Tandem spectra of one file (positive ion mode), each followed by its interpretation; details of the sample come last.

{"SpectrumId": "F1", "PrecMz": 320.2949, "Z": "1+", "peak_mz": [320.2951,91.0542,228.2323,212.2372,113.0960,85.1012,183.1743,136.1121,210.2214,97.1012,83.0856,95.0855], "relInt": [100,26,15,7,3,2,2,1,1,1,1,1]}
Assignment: Composition C21H38NO+; not identified further. Class: Benzene and substituted derivatives. Confidence 1.00. Retention 503 s.
Annotated peaks: 85.1012 = C6H13+; 91.0542 = C7H7+; 113.0960 = C7H13O+; 136.1121 = C9H14N+; 183.1743 = C12H23O+; 212.2372 = C14H30N+; 228.2323 = C14H30NO+ (C7H8 lost); 320.2951 = precursor

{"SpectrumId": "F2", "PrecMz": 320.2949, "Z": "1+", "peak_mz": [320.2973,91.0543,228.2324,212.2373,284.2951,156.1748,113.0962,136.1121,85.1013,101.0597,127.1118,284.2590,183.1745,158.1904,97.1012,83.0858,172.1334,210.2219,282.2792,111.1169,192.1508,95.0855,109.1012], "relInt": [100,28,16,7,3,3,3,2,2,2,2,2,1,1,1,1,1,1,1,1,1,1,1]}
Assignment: Not annotated. Retention 509 s.

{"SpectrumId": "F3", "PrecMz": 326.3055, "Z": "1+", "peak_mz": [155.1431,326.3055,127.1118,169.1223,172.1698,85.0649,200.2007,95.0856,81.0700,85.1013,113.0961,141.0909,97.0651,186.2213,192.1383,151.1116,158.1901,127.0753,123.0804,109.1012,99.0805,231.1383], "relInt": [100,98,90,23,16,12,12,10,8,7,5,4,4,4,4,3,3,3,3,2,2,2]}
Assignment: Composition C20H40NO2+; not identified further. Confidence 1.00. Retention 526 s.
Annotated peaks: 81.0700 = C6H9+; 85.0649 = C5H9O+; 85.1013 = C6H13+; 95.0856 = C7H11+; 113.0961 = C7H13O+; 127.1118 = C8H15O+; 141.0909 = C8H13O2+; 155.1431 = C10H19O+; 169.1223 = C10H17O2+; 172.1698 = C10H22NO+; 200.2007 = C12H26NO+; 326.3055 = precursor

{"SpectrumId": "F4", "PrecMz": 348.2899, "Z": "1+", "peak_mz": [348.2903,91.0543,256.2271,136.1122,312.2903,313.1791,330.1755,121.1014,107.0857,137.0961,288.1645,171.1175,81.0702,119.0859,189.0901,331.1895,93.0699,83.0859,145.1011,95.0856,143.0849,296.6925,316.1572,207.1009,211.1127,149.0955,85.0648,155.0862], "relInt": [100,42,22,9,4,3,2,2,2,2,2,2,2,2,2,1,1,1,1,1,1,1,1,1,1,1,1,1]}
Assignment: Likely formula C22H38NO2 ([M]+, ion C22H38NO2+). Confidence 0.92. Retention 504 s.
Annotated peaks: 91.0543 = C7H7+; 107.0857 = C8H11+; 121.1014 = C9H13+; 136.1122 = C9H14N+; 137.0961 = C9H13O+; 256.2271 = C15H30NO2+ (C7H8 lost); 348.2903 = precursor
Ranked candidates for C22H38NO2 [M]+: C[N+](C)(CCCCCCCCCCCCC(=O)O)Cc1ccccc1 (in silico) (0.19); not listed (0.81)

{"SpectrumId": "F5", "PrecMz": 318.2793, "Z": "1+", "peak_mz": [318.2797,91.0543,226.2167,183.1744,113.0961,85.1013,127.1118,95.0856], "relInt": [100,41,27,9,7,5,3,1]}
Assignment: Composition C21H36NO+; not identified further. Class: Benzene and substituted derivatives. Confidence 1.00. Retention 526 s.
Annotated peaks: 85.1013 = C6H13+; 91.0543 = C7H7+; 113.0961 = C7H13O+; 127.1118 = C8H15O+; 183.1744 = C12H23O+; 226.2167 = C14H28NO+ (C7H8 lost); 318.2797 = precursor

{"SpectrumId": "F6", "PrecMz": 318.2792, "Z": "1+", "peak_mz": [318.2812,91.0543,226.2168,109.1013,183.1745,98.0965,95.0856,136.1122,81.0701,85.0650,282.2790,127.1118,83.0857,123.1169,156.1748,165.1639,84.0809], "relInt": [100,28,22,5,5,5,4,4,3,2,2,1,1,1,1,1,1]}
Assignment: Composition C21H36NO+; not identified further. Class: Benzene and substituted derivatives. Confidence 1.00. Retention 508 s.
Annotated peaks: 81.0701 = C6H9+; 83.0857 = C6H11+; 85.0650 = C5H9O+; 91.0543 = C7H7+; 95.0856 = C7H11+; 98.0965 = C6H12N+; 109.1013 = C8H13+; 127.1118 = C8H15O+; 136.1122 = C9H14N+; 183.1745 = C12H23O+; 226.2168 = C14H28NO+ (C7H8 lost); 318.2812 = precursor

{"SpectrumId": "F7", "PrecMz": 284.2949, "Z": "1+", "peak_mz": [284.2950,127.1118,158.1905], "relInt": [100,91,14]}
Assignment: Composition C18H38NO+; not identified further. Confidence 0.99. Retention 515 s.
Annotated peaks: 127.1118 = C8H15O+; 158.1905 = C10H24N+; 284.2950 = precursor

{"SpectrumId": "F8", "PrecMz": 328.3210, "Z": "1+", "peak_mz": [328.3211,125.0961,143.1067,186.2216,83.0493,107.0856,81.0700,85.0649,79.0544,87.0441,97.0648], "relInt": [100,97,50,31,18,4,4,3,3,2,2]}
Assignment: Composition C20H42NO2+; not identified further. Confidence 0.99. Retention 505 s.
Annotated peaks: 81.0700 = C6H9+; 83.0493 = C5H7O+; 107.0856 = C8H11+; 125.0961 = C8H13O+; 143.1067 = C8H15O2+; 186.2216 = C12H28N+; 328.3211 = precursor

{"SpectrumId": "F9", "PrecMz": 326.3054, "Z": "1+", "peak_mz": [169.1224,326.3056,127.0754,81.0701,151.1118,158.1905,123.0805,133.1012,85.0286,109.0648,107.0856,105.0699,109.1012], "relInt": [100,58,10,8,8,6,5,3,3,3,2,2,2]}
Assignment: Composition C20H40NO2+; not identified further. Confidence 0.97. Retention 520 s.
Annotated peaks: 81.0701 = C6H9+; 123.0805 = C8H11O+; 127.0754 = C7H11O2+; 151.1118 = C10H15O+; 158.1905 = C10H24N+; 169.1224 = C10H17O2+; 326.3056 = precursor

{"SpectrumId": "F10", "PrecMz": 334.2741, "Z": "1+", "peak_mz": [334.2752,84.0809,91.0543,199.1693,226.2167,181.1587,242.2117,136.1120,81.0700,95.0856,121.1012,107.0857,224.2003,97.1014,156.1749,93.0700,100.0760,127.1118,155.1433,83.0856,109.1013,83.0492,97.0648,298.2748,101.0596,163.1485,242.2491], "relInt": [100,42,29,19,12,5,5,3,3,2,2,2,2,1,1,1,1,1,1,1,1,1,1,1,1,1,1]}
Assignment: Likely formula C21H36NO2 ([M]+, ion C21H36NO2+). Class: Benzene and substituted derivatives. Confidence 0.86. Retention 509 s.
Annotated peaks: 81.0700 = C6H9+; 84.0809 = C5H10N+; 91.0543 = C7H7+; 95.0856 = C7H11+; 107.0857 = C8H11+; 121.1012 = C9H13+; 136.1120 = C9H14N+; 181.1587 = C12H21O+; 199.1693 = C12H23O2+; 226.2167 = C14H28NO+; 242.2117 = C14H28NO2+ (C7H8 lost); 334.2752 = precursor

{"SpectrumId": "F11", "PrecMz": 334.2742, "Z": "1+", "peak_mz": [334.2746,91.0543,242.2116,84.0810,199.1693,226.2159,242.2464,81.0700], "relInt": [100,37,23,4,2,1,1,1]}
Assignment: Likely formula C21H36NO2 ([M]+, ion C21H36NO2+). Confidence 0.93. Retention 515 s.
Annotated peaks: 84.0810 = C5H10N+; 91.0543 = C7H7+; 199.1693 = C12H23O2+; 242.2116 = C14H28NO2+ (C7H8 lost); 334.2746 = precursor
Ranked candidates for C21H36NO2 [M]+: C[N+](C)(CCCCCCCCCCCC(=O)O)Cc1ccccc1 (in silico) (0.23); not listed (0.77)

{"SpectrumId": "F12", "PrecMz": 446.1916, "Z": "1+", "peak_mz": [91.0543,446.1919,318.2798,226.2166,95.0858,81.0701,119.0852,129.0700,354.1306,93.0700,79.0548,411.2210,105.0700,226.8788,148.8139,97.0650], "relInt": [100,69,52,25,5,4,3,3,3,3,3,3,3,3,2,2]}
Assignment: No annotation. Retention 532 s.

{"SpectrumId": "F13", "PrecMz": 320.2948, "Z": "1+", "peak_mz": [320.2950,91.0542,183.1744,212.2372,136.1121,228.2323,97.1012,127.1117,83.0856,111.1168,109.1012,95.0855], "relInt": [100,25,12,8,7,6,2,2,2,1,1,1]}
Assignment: Likely formula C21H38NO ([M]+, ion C21H38NO+). Class: Benzene and substituted derivatives. Confidence 0.71. Retention 518 s.
Annotated peaks: 83.0856 = C6H11+; 91.0542 = C7H7+; 97.1012 = C7H13+; 109.1012 = C8H13+; 111.1168 = C8H15+; 127.1117 = C8H15O+; 136.1121 = C9H14N+; 183.1744 = C12H23O+; 212.2372 = C14H30N+; 228.2323 = C14H30NO+ (C7H8 lost); 320.2950 = precursor

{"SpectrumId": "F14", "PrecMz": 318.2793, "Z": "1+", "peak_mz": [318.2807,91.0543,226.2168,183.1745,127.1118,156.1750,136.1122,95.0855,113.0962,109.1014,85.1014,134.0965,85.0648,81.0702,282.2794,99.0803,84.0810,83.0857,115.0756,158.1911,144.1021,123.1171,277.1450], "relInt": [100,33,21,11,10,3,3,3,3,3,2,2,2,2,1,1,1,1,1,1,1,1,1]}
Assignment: Composition C21H36NO+; not identified further. Class: Benzene and substituted derivatives. Confidence 1.00. Retention 520 s.
Annotated peaks: 81.0702 = C6H9+; 85.0648 = C5H9O+; 85.1014 = C6H13+; 91.0543 = C7H7+; 95.0855 = C7H11+; 109.1014 = C8H13+; 113.0962 = C7H13O+; 127.1118 = C8H15O+; 134.0965 = C9H12N+; 136.1122 = C9H14N+; 156.1750 = C10H22N+; 183.1745 = C12H23O+; 226.2168 = C14H28NO+ (C7H8 lost); 318.2807 = precursor

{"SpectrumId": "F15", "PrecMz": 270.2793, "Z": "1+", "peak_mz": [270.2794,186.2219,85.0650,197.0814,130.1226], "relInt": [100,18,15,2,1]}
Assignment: Composition C17H36NO+; not identified further. Confidence 0.99. Retention 513 s.
Annotated peaks: 85.0650 = C5H9O+; 186.2219 = C12H28N+ (C5H8O lost); 270.2794 = precursor

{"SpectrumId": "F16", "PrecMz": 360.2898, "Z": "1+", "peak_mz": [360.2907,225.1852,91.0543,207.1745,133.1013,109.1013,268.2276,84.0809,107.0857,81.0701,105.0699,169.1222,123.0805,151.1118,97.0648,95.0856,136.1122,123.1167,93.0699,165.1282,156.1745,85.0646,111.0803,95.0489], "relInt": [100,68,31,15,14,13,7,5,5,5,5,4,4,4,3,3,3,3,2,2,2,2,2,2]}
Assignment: Composition C23H38NO2+; not identified further. Class: Benzene and substituted derivatives. Confidence 0.99. Retention 517 s.
Annotated peaks: 81.0701 = C6H9+; 84.0809 = C5H10N+; 91.0543 = C7H7+; 97.0648 = C6H9O+; 105.0699 = C8H9+; 107.0857 = C8H11+; 109.1013 = C8H13+; 123.0805 = C8H11O+; 133.1013 = C10H13+; 151.1118 = C10H15O+; 169.1222 = C10H17O2+; 207.1745 = C14H23O+; 225.1852 = C14H25O2+; 268.2276 = C16H30NO2+ (C7H8 lost); 360.2907 = precursor

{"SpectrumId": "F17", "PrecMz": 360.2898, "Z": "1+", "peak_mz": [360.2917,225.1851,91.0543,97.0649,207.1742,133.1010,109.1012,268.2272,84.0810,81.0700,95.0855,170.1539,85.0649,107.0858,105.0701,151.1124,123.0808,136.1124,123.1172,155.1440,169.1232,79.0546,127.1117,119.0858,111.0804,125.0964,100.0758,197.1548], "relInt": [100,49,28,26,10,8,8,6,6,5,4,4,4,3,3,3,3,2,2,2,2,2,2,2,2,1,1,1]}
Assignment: Composition C23H38NO2+; not identified further. Class: Benzene and substituted derivatives. Confidence 0.99. Retention 522 s.
Annotated peaks: 81.0700 = C6H9+; 84.0810 = C5H10N+; 85.0649 = C5H9O+; 91.0543 = C7H7+; 95.0855 = C7H11+; 97.0649 = C6H9O+; 105.0701 = C8H9+; 107.0858 = C8H11+; 109.1012 = C8H13+; 123.0808 = C8H11O+; 123.1172 = C9H15+; 133.1010 = C10H13+; 136.1124 = C9H14N+; 151.1124 = C10H15O+; 155.1440 = C10H19O+; 169.1232 = C10H17O2+; 170.1539 = C10H20NO+; 207.1742 = C14H23O+; 225.1851 = C14H25O2+; 268.2272 = C16H30NO2+ (C7H8 lost); 360.2917 = precursor

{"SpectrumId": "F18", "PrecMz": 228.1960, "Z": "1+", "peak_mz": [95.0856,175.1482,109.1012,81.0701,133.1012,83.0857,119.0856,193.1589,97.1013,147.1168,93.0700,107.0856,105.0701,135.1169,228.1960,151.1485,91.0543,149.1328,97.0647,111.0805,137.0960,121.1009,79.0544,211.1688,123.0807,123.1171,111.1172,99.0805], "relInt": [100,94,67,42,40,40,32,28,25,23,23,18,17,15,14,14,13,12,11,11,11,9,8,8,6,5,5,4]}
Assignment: Composition C13H26NO2+; not identified further. Class: Fatty Acyls. Confidence 1.00. Retention 501 s.
Annotated peaks: 79.0544 = C6H7+; 81.0701 = C6H9+; 83.0857 = C6H11+; 91.0543 = C7H7+; 93.0700 = C7H9+; 95.0856 = C7H11+; 97.0647 = C6H9O+; 97.1013 = C7H13+; 99.0805 = C6H11O+; 105.0701 = C8H9+; 107.0856 = C8H11+; 109.1012 = C8H13+; 111.0805 = C7H11O+; 111.1172 = C8H15+; 119.0856 = C9H11+; 121.1009 = C9H13+; 123.0807 = C8H11O+; 123.1171 = C9H15+; 133.1012 = C10H13+ (C3H13NO2 lost); 135.1169 = C10H15+ (C3H11NO2 lost); 147.1168 = C11H15+ (C2H11NO2 lost); 149.1328 = C11H17+ (C2H9NO2 lost); 151.1485 = C11H19+ (C2H7NO2 lost); 175.1482 = C13H19+ (2 H2O + NH3 lost); 193.1589 = C13H21O+ (H2O + NH3 lost); 211.1688 = C13H23O2+ (NH3 lost); 228.1960 = precursor

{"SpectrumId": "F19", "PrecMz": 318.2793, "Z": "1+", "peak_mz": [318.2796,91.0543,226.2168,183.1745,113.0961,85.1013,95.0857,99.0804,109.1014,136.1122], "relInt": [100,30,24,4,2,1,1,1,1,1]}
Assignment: Composition C21H36NO+; not identified further. Class: Benzene and substituted derivatives. Confidence 1.00. Retention 514 s.
Annotated peaks: 91.0543 = C7H7+; 113.0961 = C7H13O+; 183.1745 = C12H23O+; 226.2168 = C14H28NO+ (C7H8 lost); 318.2796 = precursor

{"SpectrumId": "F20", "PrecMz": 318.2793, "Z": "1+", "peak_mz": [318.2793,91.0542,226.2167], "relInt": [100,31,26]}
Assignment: Likely formula C21H36NO ([M]+, ion C21H36NO+). Class: Benzene and substituted derivatives. Confidence 0.92. Retention 502 s.
Annotated peaks: 91.0542 = C7H7+; 226.2167 = C14H28NO+ (C7H8 lost); 318.2793 = precursor
Ranked candidates for C21H36NO [M]+: CC(=O)CCCCCCCCCC[N+](C)(C)Cc1ccccc1 (in silico) (0.23); not listed (0.77)

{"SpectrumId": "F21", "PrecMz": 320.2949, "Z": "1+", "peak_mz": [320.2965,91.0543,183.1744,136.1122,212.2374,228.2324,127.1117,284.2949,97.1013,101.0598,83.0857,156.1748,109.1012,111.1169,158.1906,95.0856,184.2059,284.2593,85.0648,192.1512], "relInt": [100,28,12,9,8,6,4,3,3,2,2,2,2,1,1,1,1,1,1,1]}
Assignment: Likely formula C21H38NO ([M]+, ion C21H38NO+). Class: Benzene and substituted derivatives. Confidence 0.70. Retention 523 s.
Annotated peaks: 83.0857 = C6H11+; 91.0543 = C7H7+; 97.1013 = C7H13+; 109.1012 = C8H13+; 111.1169 = C8H15+; 127.1117 = C8H15O+; 136.1122 = C9H14N+; 156.1748 = C10H22N+; 183.1744 = C12H23O+; 212.2374 = C14H30N+; 228.2324 = C14H30NO+ (C7H8 lost); 320.2965 = precursor

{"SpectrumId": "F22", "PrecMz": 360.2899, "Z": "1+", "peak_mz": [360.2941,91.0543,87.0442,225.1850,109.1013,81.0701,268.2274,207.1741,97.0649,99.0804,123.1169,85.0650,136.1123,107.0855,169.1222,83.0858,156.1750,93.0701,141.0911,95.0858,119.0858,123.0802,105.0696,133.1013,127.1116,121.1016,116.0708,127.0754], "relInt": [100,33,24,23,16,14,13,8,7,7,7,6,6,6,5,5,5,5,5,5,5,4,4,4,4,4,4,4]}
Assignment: Not annotated. Retention 501 s.

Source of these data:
Source given for the study: environmental samples
Mass spectrometer: Q Exactive
Study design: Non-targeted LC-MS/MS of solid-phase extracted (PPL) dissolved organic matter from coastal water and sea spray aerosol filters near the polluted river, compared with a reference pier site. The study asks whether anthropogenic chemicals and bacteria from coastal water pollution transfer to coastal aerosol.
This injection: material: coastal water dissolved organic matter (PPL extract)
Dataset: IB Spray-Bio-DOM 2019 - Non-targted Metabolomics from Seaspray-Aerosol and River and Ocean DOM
